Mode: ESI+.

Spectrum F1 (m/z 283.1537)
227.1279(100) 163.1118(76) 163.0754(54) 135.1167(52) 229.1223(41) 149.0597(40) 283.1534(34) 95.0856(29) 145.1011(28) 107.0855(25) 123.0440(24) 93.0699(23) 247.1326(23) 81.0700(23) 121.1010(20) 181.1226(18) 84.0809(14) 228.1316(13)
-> Level 4: C15H23O5+. Retention 182 s.
Peak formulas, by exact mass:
- 81.0700: C6H9+
- 93.0699: C7H9+
- 95.0856: C7H11+
- 107.0855: C8H11+
- 123.0440: C7H7O2+
- 135.1167: C10H15+
- 145.1011: C11H13+
- 149.0597: C9H9O2+
- 163.0754: C10H11O2+
- 163.1118: C11H15O+
- 181.1226: C11H17O2+
- 227.1279: C12H19O4+ loss of C3H4O
- 229.1223: C15H17O2+ loss of 3 H2O
- 247.1326: C15H19O3+ loss of 2 H2O
- 283.1534: C15H23O5+ (precursor)

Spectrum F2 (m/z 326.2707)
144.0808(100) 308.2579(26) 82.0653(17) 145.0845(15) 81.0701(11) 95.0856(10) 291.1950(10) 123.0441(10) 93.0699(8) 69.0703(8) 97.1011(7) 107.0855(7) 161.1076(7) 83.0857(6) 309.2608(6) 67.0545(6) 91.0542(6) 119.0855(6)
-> The ion is C19H36NO3+. Estimated probability 0.99. Retention 197 s.
Peak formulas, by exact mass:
- 67.0545: C5H7+
- 69.0703: C5H9+
- 81.0701: C6H9+
- 82.0653: C5H8N+
- 83.0857: C6H11+
- 91.0542: C7H7+
- 93.0699: C7H9+
- 95.0856: C7H11+
- 97.1011: C7H13+
- 107.0855: C8H11+
- 119.0855: C9H11+
- 123.0441: C7H7O2+
- 144.0808: C10H10N+
- 308.2579: C19H34NO2+ loss of H2O

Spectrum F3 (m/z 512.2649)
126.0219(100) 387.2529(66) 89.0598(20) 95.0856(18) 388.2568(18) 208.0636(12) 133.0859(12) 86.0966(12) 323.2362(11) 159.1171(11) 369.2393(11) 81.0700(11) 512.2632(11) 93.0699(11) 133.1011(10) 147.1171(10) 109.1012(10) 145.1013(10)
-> The ion is C26H42NO7S+. Class: Steroids and steroid derivatives. Estimated probability 0.99. Retention 201 s.
Peak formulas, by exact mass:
- 81.0700: C6H9+
- 86.0966: C5H12N+
- 93.0699: C7H9+
- 95.0856: C7H11+
- 109.1012: C8H13+
- 126.0219: C2H8NO3S+
- 133.1011: C10H13+
- 145.1013: C11H13+
- 147.1171: C11H15+
- 159.1171: C12H15+
- 208.0636: C7H14NO4S+
- 323.2362: C23H31O+
- 387.2529: C24H35O4+
- 512.2632: C26H42NO7S+ (precursor)

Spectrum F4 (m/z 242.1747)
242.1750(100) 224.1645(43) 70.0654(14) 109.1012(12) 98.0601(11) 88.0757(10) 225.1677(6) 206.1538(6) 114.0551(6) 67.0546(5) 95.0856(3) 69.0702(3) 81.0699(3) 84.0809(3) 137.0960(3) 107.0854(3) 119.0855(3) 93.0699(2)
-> The ion is C13H24NO3+. Estimated probability 1.00. Retention 204 s.
Peak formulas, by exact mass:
- 67.0546: C5H7+
- 69.0702: C5H9+
- 70.0654: C4H8N+
- 81.0699: C6H9+
- 84.0809: C5H10N+
- 88.0757: C4H10NO+
- 93.0699: C7H9+
- 95.0856: C7H11+
- 98.0601: C5H8NO+
- 107.0854: C8H11+
- 109.1012: C8H13+
- 114.0551: C5H8NO2+
- 119.0855: C9H11+
- 137.0960: C9H13O+
- 206.1538: C13H20NO+ loss of 2 H2O
- 224.1645: C13H22NO2+ loss of H2O
- 242.1750: C13H24NO3+ (precursor)

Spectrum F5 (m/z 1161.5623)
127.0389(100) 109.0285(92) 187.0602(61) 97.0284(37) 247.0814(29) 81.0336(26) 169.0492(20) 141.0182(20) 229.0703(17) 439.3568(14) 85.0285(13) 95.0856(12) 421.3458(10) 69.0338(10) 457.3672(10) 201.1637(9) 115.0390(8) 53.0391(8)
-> The ion is C56H89O25+. Estimated probability 0.98. Retention 212 s.
Peak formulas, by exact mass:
- 53.0391: C4H5+
- 69.0338: C4H5O+
- 81.0336: C5H5O+
- 85.0285: C4H5O2+
- 95.0856: C7H11+
- 97.0284: C5H5O2+
- 109.0285: C6H5O2+
- 115.0390: C5H7O3+
- 127.0389: C6H7O3+
- 141.0182: C6H5O4+
- 169.0492: C8H9O4+
- 187.0602: C8H11O5+
- 201.1637: C15H21+
- 229.0703: C10H13O6+
- 247.0814: C10H15O7+
- 421.3458: C30H45O+
- 439.3568: C30H47O2+
- 457.3672: C30H49O3+

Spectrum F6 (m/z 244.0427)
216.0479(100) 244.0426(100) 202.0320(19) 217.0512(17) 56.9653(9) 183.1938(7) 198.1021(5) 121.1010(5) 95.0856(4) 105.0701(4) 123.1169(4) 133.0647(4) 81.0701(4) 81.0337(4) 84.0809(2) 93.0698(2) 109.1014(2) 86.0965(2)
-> The ion is C13H10NO2S+. Estimated probability 0.99. Retention 218 s.
Peak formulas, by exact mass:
- 202.0320: C11H8NOS+ loss of C2H2O
- 216.0479: C12H10NOS+ loss of CO
- 244.0426: C13H10NO2S+ (precursor)

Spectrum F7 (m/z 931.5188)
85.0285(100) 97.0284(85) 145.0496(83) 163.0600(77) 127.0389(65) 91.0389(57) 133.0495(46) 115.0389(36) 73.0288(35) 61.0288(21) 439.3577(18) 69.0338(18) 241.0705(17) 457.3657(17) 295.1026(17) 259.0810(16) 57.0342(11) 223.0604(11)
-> The ion is C47H79O18+. Estimated probability 0.95. Retention 236 s.
Peak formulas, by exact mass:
- 57.0342: C3H5O+
- 61.0288: C2H5O2+
- 69.0338: C4H5O+
- 73.0288: C3H5O2+
- 85.0285: C4H5O2+
- 91.0389: C3H7O3+
- 97.0284: C5H5O2+
- 115.0389: C5H7O3+
- 127.0389: C6H7O3+
- 133.0495: C5H9O4+
- 145.0496: C6H9O4+
- 163.0600: C6H11O5+
- 223.0604: C11H11O5+
- 241.0705: C11H13O6+
- 259.0810: C11H15O7+
- 295.1026: C11H19O9+
- 439.3577: C30H47O2+
- 457.3657: C30H49O3+

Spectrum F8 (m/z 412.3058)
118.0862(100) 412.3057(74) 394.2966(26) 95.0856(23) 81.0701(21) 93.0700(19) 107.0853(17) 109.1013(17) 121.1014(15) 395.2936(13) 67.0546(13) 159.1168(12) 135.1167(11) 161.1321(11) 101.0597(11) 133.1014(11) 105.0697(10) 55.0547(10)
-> Best ion formula, uncertain: C23H42NO5+. Estimated probability 0.68. Retention 242 s.
Peak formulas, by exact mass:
- 55.0547: C4H7+
- 67.0546: C5H7+
- 81.0701: C6H9+
- 93.0700: C7H9+
- 95.0856: C7H11+
- 101.0597: C5H9O2+
- 105.0697: C8H9+
- 107.0853: C8H11+
- 109.1013: C8H13+
- 118.0862: C5H12NO2+
- 133.1014: C10H13+
- 135.1167: C10H15+
- 159.1168: C12H15+
- 161.1321: C12H17+
- 394.2966: C23H40NO4+ loss of H2O
- 412.3057: C23H42NO5+ (precursor)

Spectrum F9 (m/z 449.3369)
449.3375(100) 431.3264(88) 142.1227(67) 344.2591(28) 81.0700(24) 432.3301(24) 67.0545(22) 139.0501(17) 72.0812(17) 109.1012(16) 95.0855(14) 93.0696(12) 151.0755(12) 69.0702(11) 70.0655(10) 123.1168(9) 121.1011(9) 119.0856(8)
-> Likely formula C26H44N2O4 ([M+H]+, ion C26H45N2O4+). Estimated probability 0.73. Retention 247 s.
Peak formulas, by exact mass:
- 67.0545: C5H7+
- 69.0702: C5H9+
- 70.0655: C4H8N+
- 72.0812: C4H10N+
- 81.0700: C6H9+
- 93.0696: C7H9+
- 95.0855: C7H11+
- 109.1012: C8H13+
- 119.0856: C9H11+
- 123.1168: C9H15+
- 139.0501: C6H7N2O2+
- 142.1227: C8H16NO+
- 151.0755: C9H11O2+
- 344.2591: C22H34NO2+
- 431.3264: C26H43N2O3+ loss of H2O
- 449.3375: C26H45N2O4+ (precursor)

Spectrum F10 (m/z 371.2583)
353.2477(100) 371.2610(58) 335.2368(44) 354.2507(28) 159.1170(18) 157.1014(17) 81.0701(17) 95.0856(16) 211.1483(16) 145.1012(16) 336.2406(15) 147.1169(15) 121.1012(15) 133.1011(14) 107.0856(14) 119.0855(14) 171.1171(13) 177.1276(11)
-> Unknown. Retention 251 s.

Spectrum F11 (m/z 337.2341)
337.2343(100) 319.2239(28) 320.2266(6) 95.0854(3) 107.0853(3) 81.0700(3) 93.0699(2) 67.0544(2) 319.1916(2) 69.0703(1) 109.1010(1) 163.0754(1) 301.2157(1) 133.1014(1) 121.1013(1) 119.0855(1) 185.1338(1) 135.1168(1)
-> Likely formula C18H34O4 ([M+Na]+, ion C18H34NaO4+). Estimated probability 0.92. Retention 252 s.
Peak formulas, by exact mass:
- 67.0544: C5H7+
- 69.0703: C5H9+
- 81.0700: C6H9+
- 93.0699: C7H9+
- 95.0854: C7H11+
- 107.0853: C8H11+
- 109.1010: C8H13+
- 319.2239: C18H32NaO3+ loss of H2O
- 337.2343: C18H34NaO4+ (precursor)

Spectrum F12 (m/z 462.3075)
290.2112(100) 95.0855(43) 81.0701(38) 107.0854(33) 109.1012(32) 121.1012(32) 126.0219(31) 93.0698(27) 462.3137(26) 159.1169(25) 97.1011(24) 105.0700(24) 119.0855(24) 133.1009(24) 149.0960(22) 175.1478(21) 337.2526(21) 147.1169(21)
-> The ion is best explained as C23H44NO8+. Retention 257 s.
Peak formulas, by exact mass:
- 81.0701: C6H9+
- 93.0698: C7H9+
- 95.0855: C7H11+
- 97.1011: C7H13+
- 105.0700: C8H9+
- 107.0854: C8H11+
- 109.1012: C8H13+
- 119.0855: C9H11+
- 133.1009: C10H13+
- 147.1169: C11H15+
- 149.0960: C10H13O+
- 159.1169: C12H15+
- 175.1478: C13H19+

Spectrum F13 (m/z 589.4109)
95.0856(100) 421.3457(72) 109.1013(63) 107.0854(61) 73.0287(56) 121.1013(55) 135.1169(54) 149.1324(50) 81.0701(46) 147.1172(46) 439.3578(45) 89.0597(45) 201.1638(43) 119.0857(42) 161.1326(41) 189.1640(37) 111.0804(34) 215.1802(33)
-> The ion is C35H57O7+. Class: Prenol lipids. Estimated probability 1.00. Retention 269 s.
Peak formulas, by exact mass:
- 73.0287: C3H5O2+
- 81.0701: C6H9+
- 95.0856: C7H11+
- 107.0854: C8H11+
- 109.1013: C8H13+
- 111.0804: C7H11O+
- 119.0857: C9H11+
- 135.1169: C10H15+
- 147.1172: C11H15+
- 149.1324: C11H17+
- 161.1326: C12H17+
- 189.1640: C14H21+
- 201.1638: C15H21+
- 215.1802: C16H23+
- 421.3457: C30H45O+
- 439.3578: C30H47O2+

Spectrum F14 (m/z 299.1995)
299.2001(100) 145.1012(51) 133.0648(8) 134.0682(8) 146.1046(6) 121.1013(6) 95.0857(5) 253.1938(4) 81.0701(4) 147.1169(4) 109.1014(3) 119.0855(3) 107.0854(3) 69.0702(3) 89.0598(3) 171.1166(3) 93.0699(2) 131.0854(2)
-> The ion is C20H27O2+. Estimated probability 1.00. Retention 276 s.
Chance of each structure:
- CC(C)(O)c1ccc2c(c1)CCC1C(C)(C(=O)O)CCCC21C as [M+H-H2O]+ 0.30
- C=C(C)c1ccc2c(c1)CCC1C(C)(C(=O)O)CCCC21C as [M+H]+ 0.13
- C=CCc1ccc2c(c1)CCC1C(C)(C(=O)O)CCCC21C as [M+H]+ 0.07
- C=Cc1c(C)ccc2c1CCC1C(C)(C(=O)O)CCCC21C as [M+H]+ (in silico) 0.04
- not listed 0.46
Peak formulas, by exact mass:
- 69.0702: C5H9+
- 81.0701: C6H9+
- 93.0699: C7H9+
- 95.0857: C7H11+
- 107.0854: C8H11+
- 109.1014: C8H13+
- 119.0855: C9H11+
- 131.0854: C10H11+
- 133.0648: C9H9O+
- 145.1012: C11H13+
- 147.1169: C11H15+
- 171.1166: C13H15+
- 253.1938: C19H25+ loss of CH2O2
- 299.2001: C20H27O2+ (precursor)

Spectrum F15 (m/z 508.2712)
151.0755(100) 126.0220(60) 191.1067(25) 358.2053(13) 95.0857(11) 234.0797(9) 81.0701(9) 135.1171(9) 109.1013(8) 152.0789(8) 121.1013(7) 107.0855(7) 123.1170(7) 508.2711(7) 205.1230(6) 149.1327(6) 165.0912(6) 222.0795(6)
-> Likely formula C27H41NO6S ([M+H]+, ion C27H42NO6S+). Class: Prenol lipids. Estimated probability 0.91. Retention 289 s.
Chance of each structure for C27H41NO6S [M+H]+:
- CC(=CCCC1(C)CCc2cc(O)c(C)c(C)c2O1)CCC=C(C)CCC(=O)NCCS(=O)(=O)O (in silico) 0.21
- not listed 0.79
Peak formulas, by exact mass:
- 81.0701: C6H9+
- 95.0857: C7H11+
- 107.0855: C8H11+
- 109.1013: C8H13+
- 123.1170: C9H15+
- 126.0220: C2H8NO3S+
- 135.1171: C10H15+
- 149.1327: C11H17+
- 151.0755: C9H11O2+
- 165.0912: C10H13O2+
- 191.1067: C12H15O2+
- 205.1230: C13H17O2+
- 222.0795: C8H16NO4S+
- 234.0797: C9H16NO4S+
- 358.2053: C18H32NO4S+
- 508.2711: C27H42NO6S+ (precursor)

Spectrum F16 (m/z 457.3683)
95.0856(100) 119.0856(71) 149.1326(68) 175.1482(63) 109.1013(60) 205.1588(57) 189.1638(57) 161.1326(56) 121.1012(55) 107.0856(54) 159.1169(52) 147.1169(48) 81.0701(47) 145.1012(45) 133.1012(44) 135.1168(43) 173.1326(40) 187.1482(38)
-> Likely formula C30H48O3 ([M+H]+, ion C30H49O3+). Class: Prenol lipids. Estimated probability 0.74. Retention 291 s.
Peak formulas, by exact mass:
- 81.0701: C6H9+
- 95.0856: C7H11+
- 107.0856: C8H11+
- 109.1013: C8H13+
- 119.0856: C9H11+
- 133.1012: C10H13+
- 135.1168: C10H15+
- 145.1012: C11H13+
- 147.1169: C11H15+
- 149.1326: C11H17+
- 159.1169: C12H15+
- 161.1326: C12H17+
- 173.1326: C13H17+
- 175.1482: C13H19+
- 187.1482: C14H19+
- 189.1638: C14H21+
- 205.1588: C14H21O+

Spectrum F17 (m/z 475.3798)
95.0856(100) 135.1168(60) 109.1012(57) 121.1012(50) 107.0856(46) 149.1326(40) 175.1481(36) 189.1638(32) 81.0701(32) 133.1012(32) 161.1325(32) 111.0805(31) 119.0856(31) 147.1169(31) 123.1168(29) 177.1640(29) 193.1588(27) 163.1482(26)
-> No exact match. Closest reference: Soyaspongenol C, CC1(C)C=CC2(C)CCC3(C)C(=CCC4C5(C)CCC(O)C(C)(CO)C5CCC43C)C2C1 ([M+H]+ 441.3727), shifted by +34.0055 (+H2O2). So [M+H]+ of C30H50O4. Likely change: two hydroxyls across a double bond. The link is tentative. Retention 308 s.
Peak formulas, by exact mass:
- 81.0701: C6H9+
- 95.0856: C7H11+
- 107.0856: C8H11+
- 109.1012: C8H13+
- 111.0805: C7H11O+
- 119.0856: C9H11+
- 123.1168: C9H15+
- 133.1012: C10H13+
- 135.1168: C10H15+
- 147.1169: C11H15+
- 149.1326: C11H17+
- 161.1325: C12H17+
- 163.1482: C12H19+
- 175.1481: C13H19+
- 177.1640: C13H21+
- 189.1638: C14H21+

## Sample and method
Organism: Mus musculus
Mass spectrometer: Q Exactive
Study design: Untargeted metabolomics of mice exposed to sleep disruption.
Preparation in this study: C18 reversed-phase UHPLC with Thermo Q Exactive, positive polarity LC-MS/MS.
Treatment: sleep disruption (group not specified)
Strain: C57BL/6N
Method: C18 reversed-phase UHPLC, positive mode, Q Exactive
Title: ONR MouseStudy
Repository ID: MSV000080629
